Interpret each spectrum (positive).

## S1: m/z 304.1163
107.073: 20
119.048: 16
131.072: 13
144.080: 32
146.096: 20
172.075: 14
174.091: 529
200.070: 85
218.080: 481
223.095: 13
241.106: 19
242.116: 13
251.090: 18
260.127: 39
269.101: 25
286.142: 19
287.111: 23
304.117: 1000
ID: Tentative composition C16H18NO5+. Confidence 0.55. It comes off at 196 s.

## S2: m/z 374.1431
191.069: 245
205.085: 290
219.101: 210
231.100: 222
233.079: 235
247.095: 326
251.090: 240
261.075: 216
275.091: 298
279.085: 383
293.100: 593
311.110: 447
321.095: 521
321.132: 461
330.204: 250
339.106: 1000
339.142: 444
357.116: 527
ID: Ion C16H24NO9+, likely [M+NH4]+ of C16H20O9; structure open. Confidence 0.91. It comes off at 188 s.

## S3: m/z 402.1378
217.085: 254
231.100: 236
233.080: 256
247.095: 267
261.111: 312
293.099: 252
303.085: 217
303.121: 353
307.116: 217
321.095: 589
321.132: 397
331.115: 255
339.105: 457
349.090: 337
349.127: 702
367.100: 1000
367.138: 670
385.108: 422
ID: Ion C17H24NO10+, likely [M+NH4]+ of C17H20O10; structure open. Confidence 0.93. It comes off at 195 s.

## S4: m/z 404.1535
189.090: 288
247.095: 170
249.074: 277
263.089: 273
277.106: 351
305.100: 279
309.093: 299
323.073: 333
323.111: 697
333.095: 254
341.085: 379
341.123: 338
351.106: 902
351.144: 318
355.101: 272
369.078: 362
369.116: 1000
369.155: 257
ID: Ion C17H26NO10+, likely [M+NH4]+ of C17H22O10; structure open. Confidence 0.94. It comes off at 189 s.

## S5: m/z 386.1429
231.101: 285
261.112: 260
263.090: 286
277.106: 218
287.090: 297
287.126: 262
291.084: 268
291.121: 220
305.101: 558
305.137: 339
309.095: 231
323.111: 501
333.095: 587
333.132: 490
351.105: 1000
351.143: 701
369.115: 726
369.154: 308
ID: Ion C17H24NO9+, likely [M+NH4]+ of C17H20O9; structure open. Confidence 0.92. It comes off at 199 s.

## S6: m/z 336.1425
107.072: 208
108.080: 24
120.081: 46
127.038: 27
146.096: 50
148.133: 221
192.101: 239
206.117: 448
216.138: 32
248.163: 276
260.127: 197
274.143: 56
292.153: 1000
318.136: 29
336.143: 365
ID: Composition C17H22NO6+; not identified further. Confidence 0.98. It comes off at 186 s.

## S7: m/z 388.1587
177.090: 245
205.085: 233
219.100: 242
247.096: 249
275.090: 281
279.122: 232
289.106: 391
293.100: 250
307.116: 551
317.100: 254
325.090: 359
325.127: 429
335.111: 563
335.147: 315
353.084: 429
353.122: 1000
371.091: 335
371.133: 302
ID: Assigned ions: 353.122 C17H21O8+, 335.111 C17H19O7+, 307.116 C16H19O6+. Ion C17H26NO9+, likely [M+NH4]+ of C17H22O9; structure open. Confidence 0.94. It comes off at 198 s.

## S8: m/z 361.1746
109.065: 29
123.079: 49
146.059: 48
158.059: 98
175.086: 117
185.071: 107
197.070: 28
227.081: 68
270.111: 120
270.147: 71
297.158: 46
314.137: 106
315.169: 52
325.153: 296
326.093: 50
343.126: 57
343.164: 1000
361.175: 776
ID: Assigned ions: 343.164 C19H23N2O4+, 325.153 C19H21N2O3+, 314.137 C18H20NO4+, 270.111 C16H16NO3+, 185.071 C11H9N2O+, 175.086 C10H11N2O+. Ion C19H25N2O5+, likely [M+H]+ of C19H24N2O5; structure open. Confidence 0.93. It comes off at 186 s.

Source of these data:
Source given for the study: environmental samples
MS platform: Q Exactive
Study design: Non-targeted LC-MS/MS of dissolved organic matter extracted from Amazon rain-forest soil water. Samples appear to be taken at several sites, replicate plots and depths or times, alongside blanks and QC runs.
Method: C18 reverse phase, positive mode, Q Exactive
Extract: solid phase extraction (PPL), methanol
Material: soil dissolved organic matter
Setting: Amazon rain-forest soil
Project: Soil DOM
Repository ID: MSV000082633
